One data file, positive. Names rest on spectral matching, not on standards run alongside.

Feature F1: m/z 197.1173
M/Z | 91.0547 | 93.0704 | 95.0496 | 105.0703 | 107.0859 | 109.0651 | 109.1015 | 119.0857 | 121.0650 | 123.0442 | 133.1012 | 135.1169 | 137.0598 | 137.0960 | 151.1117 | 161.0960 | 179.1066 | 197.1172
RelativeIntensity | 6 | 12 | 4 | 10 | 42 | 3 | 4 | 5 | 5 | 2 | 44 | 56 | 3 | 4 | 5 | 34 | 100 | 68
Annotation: Losses: H2O (water) to 179.1066. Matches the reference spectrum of Loliolide. Formula C11H16O3, ion [M+H]+, structure CC1(C)CC(O)CC2(C)OC(=O)C=C12. Elutes at 4.5 min.

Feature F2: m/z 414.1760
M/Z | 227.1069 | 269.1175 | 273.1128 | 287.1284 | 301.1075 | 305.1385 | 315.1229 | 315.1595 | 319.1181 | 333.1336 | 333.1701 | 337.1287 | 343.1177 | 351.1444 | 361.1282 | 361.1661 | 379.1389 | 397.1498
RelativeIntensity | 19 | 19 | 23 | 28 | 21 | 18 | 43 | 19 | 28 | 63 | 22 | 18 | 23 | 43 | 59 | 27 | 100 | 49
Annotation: Assigned ions: 397.1498 C19H25O9+, 379.1389 C19H23O8+, 333.1336 C18H21O6+. Likely formula C19H24O9 ([M+NH4]+, ion C19H28NO9+). (p = 0.99). Elutes at 4.5 min.

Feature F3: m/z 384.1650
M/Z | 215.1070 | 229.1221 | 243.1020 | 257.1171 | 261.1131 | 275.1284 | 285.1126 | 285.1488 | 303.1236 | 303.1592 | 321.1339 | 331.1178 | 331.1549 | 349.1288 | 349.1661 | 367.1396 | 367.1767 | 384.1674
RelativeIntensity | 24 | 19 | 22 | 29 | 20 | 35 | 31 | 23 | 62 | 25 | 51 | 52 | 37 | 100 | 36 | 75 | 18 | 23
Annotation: Fragment formulas: 367.1396 C18H23O8+, 349.1288 C18H21O7+, 331.1178 C18H19O6+, 303.1236 C17H19O5+. Ion formula C18H26NO8+; adduct and structure open. (p = 1.00). Elutes at 4.5 min.

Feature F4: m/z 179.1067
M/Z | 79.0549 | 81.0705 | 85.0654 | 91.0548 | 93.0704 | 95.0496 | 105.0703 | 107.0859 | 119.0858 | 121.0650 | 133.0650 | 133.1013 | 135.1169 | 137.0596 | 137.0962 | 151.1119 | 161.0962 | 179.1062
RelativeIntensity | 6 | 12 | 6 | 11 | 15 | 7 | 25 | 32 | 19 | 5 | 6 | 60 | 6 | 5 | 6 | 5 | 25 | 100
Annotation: Peaks explained: 161.0962 C11H13O+, 133.1013 C10H13+, 107.0859 C8H11+. Ion formula C11H15O2+; adduct and structure open. (p = 1.00). Elutes at 4.5 min.

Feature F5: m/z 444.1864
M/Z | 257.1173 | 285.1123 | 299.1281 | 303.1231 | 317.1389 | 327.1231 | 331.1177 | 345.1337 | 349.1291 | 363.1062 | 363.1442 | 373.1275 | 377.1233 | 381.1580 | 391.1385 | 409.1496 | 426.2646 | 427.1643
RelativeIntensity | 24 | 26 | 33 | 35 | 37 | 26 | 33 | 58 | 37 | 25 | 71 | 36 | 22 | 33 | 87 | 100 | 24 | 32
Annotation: Peaks explained: 409.1496 C20H25O9+, 363.1442 C19H23O7+, 349.1291 C18H21O7+, 345.1337 C19H21O6+, 317.1389 C18H21O5+, 303.1231 C17H19O5+. Likely formula C20H26O10 ([M+NH4]+, ion C20H30NO10+). (p = 0.98). Elutes at 4.5 min.

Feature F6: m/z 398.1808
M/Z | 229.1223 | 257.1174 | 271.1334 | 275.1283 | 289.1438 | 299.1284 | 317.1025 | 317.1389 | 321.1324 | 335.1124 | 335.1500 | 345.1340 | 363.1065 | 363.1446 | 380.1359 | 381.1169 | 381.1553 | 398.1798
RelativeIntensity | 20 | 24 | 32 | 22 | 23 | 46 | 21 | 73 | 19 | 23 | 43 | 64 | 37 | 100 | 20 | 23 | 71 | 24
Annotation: Assigned ions: 381.1553 C19H25O8+, 363.1446 C19H23O7+, 345.1340 C19H21O6+, 317.1389 C18H21O5+. Likely formula C19H24O8 ([M+NH4]+, ion C19H28NO8+). (p = 0.98). Elutes at 4.5 min.

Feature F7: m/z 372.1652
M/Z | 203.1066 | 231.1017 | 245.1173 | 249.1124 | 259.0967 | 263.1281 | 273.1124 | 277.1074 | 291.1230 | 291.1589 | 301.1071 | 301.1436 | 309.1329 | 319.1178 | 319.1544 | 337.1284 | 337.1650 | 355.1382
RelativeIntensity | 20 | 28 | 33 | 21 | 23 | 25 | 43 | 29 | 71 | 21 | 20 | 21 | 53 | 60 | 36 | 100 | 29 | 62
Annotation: Assigned ions: 337.1284 C17H21O7+, 319.1178 C17H19O6+, 291.1230 C16H19O5+, 277.1074 C15H17O5+, 273.1124 C16H17O4+, 245.1173 C15H17O3+. Likely formula C17H22O8 ([M+NH4]+, ion C17H26NO8+). (p = 0.97). Elutes at 4.6 min.

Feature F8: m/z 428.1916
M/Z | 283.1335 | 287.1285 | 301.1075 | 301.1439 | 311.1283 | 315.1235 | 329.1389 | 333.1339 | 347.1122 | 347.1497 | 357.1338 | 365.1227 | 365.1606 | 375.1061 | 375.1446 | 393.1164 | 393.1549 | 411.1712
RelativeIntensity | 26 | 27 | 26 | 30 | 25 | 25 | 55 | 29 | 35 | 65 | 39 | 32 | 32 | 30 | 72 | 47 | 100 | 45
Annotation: Fragment formulas: 393.1549 C20H25O8+, 375.1446 C20H23O7+, 365.1606 C19H25O7+, 357.1338 C20H21O6+, 347.1497 C19H23O6+, 329.1389 C19H21O5+. Likely formula C20H26O9 ([M+NH4]+, ion C20H30NO9+). (p = 0.98). Elutes at 4.6 min.

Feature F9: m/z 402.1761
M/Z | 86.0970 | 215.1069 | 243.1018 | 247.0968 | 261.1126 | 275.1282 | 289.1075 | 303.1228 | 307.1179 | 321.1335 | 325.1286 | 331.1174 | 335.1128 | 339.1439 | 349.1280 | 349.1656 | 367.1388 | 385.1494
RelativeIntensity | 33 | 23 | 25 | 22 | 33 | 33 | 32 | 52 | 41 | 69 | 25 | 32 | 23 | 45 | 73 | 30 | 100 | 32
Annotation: Main product ions: 367.1388 C18H23O8+, 339.1439 C17H23O7+, 321.1335 C17H21O6+, 307.1179 C16H19O6+, 303.1228 C17H19O5+, 261.1126 C15H17O4+. Ion formula C18H28NO9+; adduct and structure open. (p = 1.00). Elutes at 4.6 min.

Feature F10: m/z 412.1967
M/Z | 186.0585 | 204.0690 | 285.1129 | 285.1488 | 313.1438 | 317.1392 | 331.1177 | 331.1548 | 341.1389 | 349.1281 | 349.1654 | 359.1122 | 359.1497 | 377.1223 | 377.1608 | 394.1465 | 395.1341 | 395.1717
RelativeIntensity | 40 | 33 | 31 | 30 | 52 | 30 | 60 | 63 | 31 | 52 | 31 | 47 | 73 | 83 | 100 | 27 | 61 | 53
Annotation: Fragments: 377.1608 C20H25O7+, 359.1497 C20H23O6+, 331.1548 C19H23O5+. Likely formula C20H26O8 ([M+NH4]+, ion C20H30NO8+). (p = 0.97). Elutes at 4.7 min.

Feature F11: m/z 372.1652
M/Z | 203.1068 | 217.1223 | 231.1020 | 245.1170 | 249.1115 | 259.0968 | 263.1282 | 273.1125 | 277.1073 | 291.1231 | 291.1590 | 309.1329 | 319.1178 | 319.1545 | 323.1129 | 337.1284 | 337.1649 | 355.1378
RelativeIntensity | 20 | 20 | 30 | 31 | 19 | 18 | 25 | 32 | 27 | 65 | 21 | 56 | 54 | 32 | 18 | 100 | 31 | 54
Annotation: Main product ions: 337.1284 C17H21O7+, 319.1178 C17H19O6+, 291.1231 C16H19O5+, 273.1125 C16H17O4+. Likely formula C17H22O8 ([M+NH4]+, ion C17H26NO8+). (p = 0.97). Elutes at 4.7 min.

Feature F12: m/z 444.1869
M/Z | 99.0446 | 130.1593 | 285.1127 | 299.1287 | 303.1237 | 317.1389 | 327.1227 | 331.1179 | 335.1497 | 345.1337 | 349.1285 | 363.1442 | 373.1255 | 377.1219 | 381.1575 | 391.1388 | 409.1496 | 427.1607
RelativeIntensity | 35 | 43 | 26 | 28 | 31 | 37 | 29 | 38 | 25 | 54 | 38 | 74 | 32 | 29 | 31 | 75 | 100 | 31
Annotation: Assigned ions: 409.1496 C20H25O9+, 391.1388 C20H23O8+, 363.1442 C19H23O7+, 349.1285 C18H21O7+, 345.1337 C19H21O6+, 331.1179 C18H19O6+. Ion formula C20H30NO10+; adduct and structure open. (p = 1.00). Elutes at 4.7 min.

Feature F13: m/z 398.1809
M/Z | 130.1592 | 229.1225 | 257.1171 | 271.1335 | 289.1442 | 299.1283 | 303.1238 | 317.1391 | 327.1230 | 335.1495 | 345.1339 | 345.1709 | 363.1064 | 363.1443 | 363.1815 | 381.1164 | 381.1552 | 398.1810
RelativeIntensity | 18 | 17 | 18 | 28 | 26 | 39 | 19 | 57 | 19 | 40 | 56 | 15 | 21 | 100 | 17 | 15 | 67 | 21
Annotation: Assigned ions: 381.1552 C19H25O8+, 363.1443 C19H23O7+. Ion formula C19H28NO8+; adduct and structure open. (p = 1.00). Elutes at 4.7 min.

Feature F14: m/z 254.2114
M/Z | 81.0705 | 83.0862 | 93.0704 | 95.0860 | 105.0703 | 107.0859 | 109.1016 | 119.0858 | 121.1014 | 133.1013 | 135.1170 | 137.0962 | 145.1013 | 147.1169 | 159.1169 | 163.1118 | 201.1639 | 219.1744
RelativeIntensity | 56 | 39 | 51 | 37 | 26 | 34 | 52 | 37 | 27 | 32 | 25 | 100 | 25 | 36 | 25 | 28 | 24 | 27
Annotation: Fragment formulas: 137.0962 C9H13O+, 109.1016 C8H13+, 93.0704 C7H9+, 81.0705 C6H9+. Likely formula C15H24O2 ([M+NH4]+, ion C15H28NO2+). (p = 0.96). Elutes at 4.7 min.

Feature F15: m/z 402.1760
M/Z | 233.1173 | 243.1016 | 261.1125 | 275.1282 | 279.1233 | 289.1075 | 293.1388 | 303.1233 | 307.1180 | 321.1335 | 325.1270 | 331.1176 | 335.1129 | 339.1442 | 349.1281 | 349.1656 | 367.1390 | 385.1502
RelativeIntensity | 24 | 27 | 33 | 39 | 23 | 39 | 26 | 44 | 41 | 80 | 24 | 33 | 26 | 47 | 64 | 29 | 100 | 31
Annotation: Likely formula C18H24O9 ([M+NH4]+, ion C18H28NO9+). (p = 0.96). Elutes at 4.7 min.

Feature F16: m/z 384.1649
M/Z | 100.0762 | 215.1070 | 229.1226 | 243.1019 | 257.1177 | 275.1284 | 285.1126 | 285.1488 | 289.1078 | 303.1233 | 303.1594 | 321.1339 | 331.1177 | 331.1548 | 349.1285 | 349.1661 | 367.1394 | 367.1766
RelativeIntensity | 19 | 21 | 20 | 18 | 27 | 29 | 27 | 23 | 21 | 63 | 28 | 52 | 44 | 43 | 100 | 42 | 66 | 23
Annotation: Main product ions: 367.1394 C18H23O8+, 349.1285 C18H21O7+. Ion formula C18H26NO8+; adduct and structure open. (p = 1.00). Elutes at 4.7 min.

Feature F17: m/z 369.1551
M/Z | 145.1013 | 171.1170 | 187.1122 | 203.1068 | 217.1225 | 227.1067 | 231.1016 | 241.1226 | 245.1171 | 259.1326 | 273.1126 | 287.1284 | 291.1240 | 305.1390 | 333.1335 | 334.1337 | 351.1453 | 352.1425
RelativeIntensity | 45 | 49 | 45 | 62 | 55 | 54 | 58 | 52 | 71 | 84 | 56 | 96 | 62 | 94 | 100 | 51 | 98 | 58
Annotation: Main product ions: 351.1453 C18H23O7+, 333.1335 C18H21O6+, 305.1390 C17H21O5+, 291.1240 C16H19O5+, 287.1284 C17H19O4+, 245.1171 C15H17O3+. Likely formula C18H24O8 ([M+H]+, ion C18H25O8+). (p = 0.95). Elutes at 4.7 min.

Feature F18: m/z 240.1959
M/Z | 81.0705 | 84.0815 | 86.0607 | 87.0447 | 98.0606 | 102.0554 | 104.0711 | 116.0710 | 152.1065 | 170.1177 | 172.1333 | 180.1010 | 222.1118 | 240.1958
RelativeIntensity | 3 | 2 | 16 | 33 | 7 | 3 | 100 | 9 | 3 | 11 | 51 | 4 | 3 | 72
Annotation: Main product ions: 172.1333 C9H18NO2+, 104.0711 C4H10NO2+, 87.0447 C4H7O2+, 86.0607 C4H8NO+. Likely formula C14H25NO2 ([M+H]+, ion C14H26NO2+). (p = 0.92). Elutes at 4.8 min.
Candidates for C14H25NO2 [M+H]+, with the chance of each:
- CC(C)=CCN(CC=C(C)C)CCCC(=O)O (in silico), p=0.11
- none of these, p=0.89

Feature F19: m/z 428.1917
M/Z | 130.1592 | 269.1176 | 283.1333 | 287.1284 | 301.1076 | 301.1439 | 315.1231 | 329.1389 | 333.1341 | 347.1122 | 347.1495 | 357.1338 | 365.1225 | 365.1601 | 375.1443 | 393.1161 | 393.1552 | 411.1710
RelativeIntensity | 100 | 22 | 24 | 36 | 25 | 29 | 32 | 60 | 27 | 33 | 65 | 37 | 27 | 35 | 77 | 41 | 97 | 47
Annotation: Peaks explained: 393.1552 C20H25O8+, 375.1443 C20H23O7+, 347.1495 C19H23O6+, 329.1389 C19H21O5+. Ion formula C20H30NO9+; adduct and structure open. (p = 1.00). Elutes at 4.8 min.

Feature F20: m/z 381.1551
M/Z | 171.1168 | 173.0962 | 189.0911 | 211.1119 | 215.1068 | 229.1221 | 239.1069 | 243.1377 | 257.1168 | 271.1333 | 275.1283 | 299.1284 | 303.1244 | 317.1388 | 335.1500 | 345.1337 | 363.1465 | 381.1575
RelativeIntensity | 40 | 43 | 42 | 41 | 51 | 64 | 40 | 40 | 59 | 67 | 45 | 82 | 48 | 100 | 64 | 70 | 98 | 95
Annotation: Assigned ions: 317.1388 C18H21O5+, 299.1284 C18H19O4+. Likely formula C19H24O8 ([M+H]+, ion C19H25O8+). (p = 0.95). Elutes at 4.8 min.

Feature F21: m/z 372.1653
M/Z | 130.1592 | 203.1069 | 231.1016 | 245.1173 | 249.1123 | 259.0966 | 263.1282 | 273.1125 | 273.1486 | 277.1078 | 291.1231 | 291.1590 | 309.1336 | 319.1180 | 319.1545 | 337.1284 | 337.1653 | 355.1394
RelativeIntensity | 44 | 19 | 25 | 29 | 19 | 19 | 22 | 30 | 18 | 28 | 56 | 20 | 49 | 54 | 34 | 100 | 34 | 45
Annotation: Fragment formulas: 355.1394 C17H23O8+, 337.1284 C17H21O7+, 319.1180 C17H19O6+, 309.1336 C16H21O6+, 291.1231 C16H19O5+, 273.1125 C16H17O4+. Ion formula C17H26NO8+; adduct and structure open. (p = 1.00). Elutes at 4.8 min.

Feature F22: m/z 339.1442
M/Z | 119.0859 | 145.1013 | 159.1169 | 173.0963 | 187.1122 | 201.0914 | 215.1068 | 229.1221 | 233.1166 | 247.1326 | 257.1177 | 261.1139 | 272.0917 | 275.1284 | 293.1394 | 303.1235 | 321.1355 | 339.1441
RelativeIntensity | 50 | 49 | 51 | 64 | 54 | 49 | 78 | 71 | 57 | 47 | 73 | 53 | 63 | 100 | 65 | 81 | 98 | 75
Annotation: Peaks explained: 303.1235 C17H19O5+, 275.1284 C16H19O4+. Likely formula C17H22O7 ([M+H]+, ion C17H23O7+). (p = 0.94). Elutes at 4.8 min.

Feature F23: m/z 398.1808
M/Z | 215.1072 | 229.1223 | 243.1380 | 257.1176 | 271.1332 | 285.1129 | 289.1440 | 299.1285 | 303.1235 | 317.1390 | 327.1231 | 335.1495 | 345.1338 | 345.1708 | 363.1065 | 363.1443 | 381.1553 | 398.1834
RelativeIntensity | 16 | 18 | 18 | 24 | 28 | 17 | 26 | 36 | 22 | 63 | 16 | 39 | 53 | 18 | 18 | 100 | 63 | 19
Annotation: Fragments: 381.1553 C19H25O8+, 363.1443 C19H23O7+, 345.1338 C19H21O6+, 317.1390 C18H21O5+. Ion formula C19H28NO8+; adduct and structure open. (p = 1.00). Elutes at 4.8 min.

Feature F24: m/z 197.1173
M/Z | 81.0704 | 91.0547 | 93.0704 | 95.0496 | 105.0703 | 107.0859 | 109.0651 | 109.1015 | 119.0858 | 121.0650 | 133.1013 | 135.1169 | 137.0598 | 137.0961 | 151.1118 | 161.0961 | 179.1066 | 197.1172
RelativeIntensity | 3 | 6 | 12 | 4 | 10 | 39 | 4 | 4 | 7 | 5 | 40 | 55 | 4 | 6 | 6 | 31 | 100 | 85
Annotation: Neutral losses: H2O (water) to 179.1066. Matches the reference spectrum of Loliolide. Formula C11H16O3, ion [M+H]+, structure CC1(C)CC(O)CC2(C)OC(=O)C=C12. Elutes at 4.8 min.

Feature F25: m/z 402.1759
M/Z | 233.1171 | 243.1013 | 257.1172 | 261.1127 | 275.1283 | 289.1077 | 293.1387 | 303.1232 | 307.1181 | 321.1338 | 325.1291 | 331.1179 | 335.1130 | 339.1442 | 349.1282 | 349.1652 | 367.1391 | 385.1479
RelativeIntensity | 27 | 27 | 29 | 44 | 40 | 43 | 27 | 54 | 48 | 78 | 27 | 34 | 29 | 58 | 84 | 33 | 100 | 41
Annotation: Main product ions: 367.1391 C18H23O8+, 349.1282 C18H21O7+. Likely formula C18H24O9 ([M+NH4]+, ion C18H28NO9+). (p = 0.95). Elutes at 4.8 min.

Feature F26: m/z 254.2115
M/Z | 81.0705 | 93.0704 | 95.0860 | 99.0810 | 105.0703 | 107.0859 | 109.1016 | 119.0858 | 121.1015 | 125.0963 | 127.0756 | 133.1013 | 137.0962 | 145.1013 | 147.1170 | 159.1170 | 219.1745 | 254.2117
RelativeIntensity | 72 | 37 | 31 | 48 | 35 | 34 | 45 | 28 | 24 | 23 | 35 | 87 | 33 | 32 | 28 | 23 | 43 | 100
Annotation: Peaks explained: 133.1013 C10H13+, 109.1016 C8H13+, 99.0810 C6H11O+, 81.0705 C6H9+. Likely formula C15H24O2 ([M+NH4]+, ion C15H28NO2+). (p = 0.95). Elutes at 4.9 min.

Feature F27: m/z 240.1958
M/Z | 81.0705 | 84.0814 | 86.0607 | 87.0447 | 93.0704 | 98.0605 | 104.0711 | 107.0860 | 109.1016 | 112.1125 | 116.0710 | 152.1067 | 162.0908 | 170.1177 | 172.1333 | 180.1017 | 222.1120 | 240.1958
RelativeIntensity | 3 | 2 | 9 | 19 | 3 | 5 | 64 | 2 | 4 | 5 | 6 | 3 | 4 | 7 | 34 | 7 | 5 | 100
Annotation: Main product ions: 172.1333 C9H18NO2+, 170.1177 C9H16NO2+, 116.0710 C5H10NO2+, 104.0711 C4H10NO2+, 87.0447 C4H7O2+, 86.0607 C4H8NO+. Likely formula C14H25NO2 ([M+H]+, ion C14H26NO2+). (p = 0.90). Elutes at 4.9 min.
Candidates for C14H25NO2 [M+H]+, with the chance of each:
- CC(C)=CCN(CC=C(C)C)CCCC(=O)O (in silico), p=0.11
- none of these, p=0.89

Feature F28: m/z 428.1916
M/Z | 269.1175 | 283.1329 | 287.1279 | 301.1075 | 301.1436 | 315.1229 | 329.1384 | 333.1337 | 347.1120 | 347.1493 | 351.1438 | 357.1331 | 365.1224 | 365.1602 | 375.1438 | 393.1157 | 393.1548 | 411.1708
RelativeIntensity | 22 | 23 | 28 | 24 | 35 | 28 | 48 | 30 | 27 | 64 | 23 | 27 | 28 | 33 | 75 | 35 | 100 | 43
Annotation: Main product ions: 393.1548 C20H25O8+, 347.1493 C19H23O6+, 301.1436 C18H21O4+. Likely formula C20H26O9 ([M+NH4]+, ion C20H30NO9+). (p = 0.98). Elutes at 4.9 min.

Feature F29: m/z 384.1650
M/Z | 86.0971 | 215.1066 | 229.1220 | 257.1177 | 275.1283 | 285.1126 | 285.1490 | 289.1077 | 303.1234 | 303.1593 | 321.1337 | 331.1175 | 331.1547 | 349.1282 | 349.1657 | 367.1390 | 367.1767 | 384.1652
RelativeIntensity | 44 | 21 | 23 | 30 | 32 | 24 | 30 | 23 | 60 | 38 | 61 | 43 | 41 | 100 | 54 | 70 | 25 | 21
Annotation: Fragment formulas: 367.1390 C18H23O8+, 349.1282 C18H21O7+, 321.1337 C17H21O6+, 303.1234 C17H19O5+. Ion formula C18H26NO8+; adduct and structure open. (p = 1.00). Elutes at 4.9 min.

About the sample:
Source given for the study: environmental samples
Instrument: Q Exactive
Preparation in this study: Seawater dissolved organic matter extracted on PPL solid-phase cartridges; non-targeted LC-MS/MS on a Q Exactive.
Extract: PPL solid-phase extraction
Material: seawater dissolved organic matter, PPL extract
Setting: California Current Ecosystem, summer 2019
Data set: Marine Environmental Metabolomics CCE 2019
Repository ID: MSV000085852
